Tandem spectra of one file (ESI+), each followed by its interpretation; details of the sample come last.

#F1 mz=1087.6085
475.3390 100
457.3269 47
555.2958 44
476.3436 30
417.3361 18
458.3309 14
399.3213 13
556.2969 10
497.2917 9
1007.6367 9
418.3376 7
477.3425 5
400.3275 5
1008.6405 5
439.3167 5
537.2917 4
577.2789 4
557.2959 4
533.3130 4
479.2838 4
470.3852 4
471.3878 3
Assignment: Composition C54H96NaO16S2+; not identified further. Class: Steroids and steroid derivatives. Confidence 0.97. Observed at 288 s.
Peak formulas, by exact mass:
  399.3213 C25H44NaO2+

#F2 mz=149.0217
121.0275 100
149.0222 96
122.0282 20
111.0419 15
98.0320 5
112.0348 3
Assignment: Composition C8H5O3+; not identified further. May be an in-source fragment. Confidence 1.00. Observed at 293 s.
Peak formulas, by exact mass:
  149.0222 C8H5O3+ precursor
  121.0275 C7H5O2+ (loss of CO)

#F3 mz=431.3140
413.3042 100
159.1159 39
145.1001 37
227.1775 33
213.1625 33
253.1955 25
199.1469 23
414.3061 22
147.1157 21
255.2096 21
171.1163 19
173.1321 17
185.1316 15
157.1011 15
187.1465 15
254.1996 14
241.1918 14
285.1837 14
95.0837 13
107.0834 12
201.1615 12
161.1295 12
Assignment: [M+H-2H2O]+ of C27H46O6; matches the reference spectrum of CC(CCCC(CO)C(=O)O)C1CCC2C3C(O)CC4CC(O)CCC4(C)C3CC(O)C12C. The spectrum does not separate it from Varanic acid (CC(CCC(O)C(C)C(=O)O)C1CCC2C3C(O)CC4CC(O)CCC4(C)C3CC(O)C12C). Observed at 302 s.
Peak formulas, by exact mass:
  413.3042 C27H41O3+ (loss of H2O)
  285.1837 C19H25O2+
  255.2096 C19H27+
  253.1955 C19H25+
  227.1775 C17H23+
  213.1625 C16H21+
  199.1469 C15H19+
  187.1465 C14H19+
  185.1316 C14H17+
  173.1321 C13H17+
  171.1163 C13H15+
  159.1159 C12H15+
  157.1011 C12H13+
  147.1157 C11H15+
  145.1001 C11H13+

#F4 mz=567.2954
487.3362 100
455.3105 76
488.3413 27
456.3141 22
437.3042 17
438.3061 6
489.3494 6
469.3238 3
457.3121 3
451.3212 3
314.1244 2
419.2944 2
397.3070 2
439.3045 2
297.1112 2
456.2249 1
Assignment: Likely formula C28H48O8S ([M+Na]+, ion C28H48NaO8S+). Confidence 0.94. Observed at 311 s.
Peak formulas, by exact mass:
  487.3362 C28H48NaO5+ (loss of SO3)
  455.3105 C27H44NaO4+

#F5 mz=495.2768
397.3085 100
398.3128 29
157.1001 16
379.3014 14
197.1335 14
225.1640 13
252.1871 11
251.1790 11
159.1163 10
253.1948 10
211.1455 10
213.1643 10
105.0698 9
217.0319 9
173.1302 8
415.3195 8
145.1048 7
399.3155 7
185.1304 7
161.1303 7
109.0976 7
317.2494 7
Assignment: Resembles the [M+H-2H2O]+ spectrum of a known compound (CC(CCCC(C)(O)COS(=O)(=O)O)C1CCC2C3C(O)CC4CC(O)CCC4(C)C3CC(O)C12C, m/z 497.2931); the precursor differs by -H2. That gives C27H43O6S+. The link is tentative. Observed at 312 s.
Peak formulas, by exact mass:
  415.3195 C27H43O3+ (loss of SO3)
  397.3085 C27H41O2+ (loss of H2O4S)
  379.3014 C24H43OS+
  253.1948 C19H25+
  252.1871 C19H24+•
  251.1790 C19H23+
  225.1640 C17H21+
  213.1643 C16H21+
  197.1335 C15H17+
  159.1163 C12H15+
  157.1001 C12H13+
  145.1048 C8H17S+
  105.0698 C8H9+

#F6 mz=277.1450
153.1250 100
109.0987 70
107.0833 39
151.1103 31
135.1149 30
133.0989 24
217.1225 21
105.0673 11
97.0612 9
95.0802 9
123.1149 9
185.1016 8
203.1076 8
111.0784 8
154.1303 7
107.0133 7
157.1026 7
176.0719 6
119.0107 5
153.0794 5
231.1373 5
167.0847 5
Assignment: No confident match or formula. Observed at 333 s.

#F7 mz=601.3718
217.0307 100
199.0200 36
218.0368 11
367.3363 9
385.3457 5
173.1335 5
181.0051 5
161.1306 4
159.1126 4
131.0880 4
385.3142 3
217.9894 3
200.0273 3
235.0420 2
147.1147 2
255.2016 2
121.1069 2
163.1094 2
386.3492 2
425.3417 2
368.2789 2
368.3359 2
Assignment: Likely formula C33H54O8 ([M+Na]+, ion C33H54NaO8+). Confidence 0.90. Observed at 393 s.
Peak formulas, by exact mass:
  367.3363 C27H43+
  217.0307 C6H10NaO7+
  199.0200 C6H8NaO6+
  173.1335 C13H17+

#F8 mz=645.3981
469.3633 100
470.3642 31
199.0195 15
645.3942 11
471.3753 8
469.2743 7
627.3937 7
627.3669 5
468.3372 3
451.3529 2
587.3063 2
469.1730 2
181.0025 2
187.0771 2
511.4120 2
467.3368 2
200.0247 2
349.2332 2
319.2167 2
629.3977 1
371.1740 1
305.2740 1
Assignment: Likely formula C35H58O9 ([M+Na]+, ion C35H58NaO9+). Confidence 0.94. Observed at 403 s.
Peak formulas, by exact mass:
  645.3942 C35H58NaO9+ precursor
  469.3633 C29H50NaO3+
  469.2743 C23H42NaO8+
  199.0195 C6H8NaO6+

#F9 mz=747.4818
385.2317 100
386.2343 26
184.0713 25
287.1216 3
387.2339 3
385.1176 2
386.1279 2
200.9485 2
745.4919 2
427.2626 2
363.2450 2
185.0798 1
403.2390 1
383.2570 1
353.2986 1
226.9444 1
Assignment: Composition C44H68NaO8+; not identified further. Confidence 0.96. Observed at 472 s.
Peak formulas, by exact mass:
  385.2317 C22H34NaO4+

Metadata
Source given for the study: animalia
Acquired on: maXis
Preparation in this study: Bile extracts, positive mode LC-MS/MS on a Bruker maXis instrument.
This injection: material: intestine; method: positive mode LC-MS/MS, maXis
Project: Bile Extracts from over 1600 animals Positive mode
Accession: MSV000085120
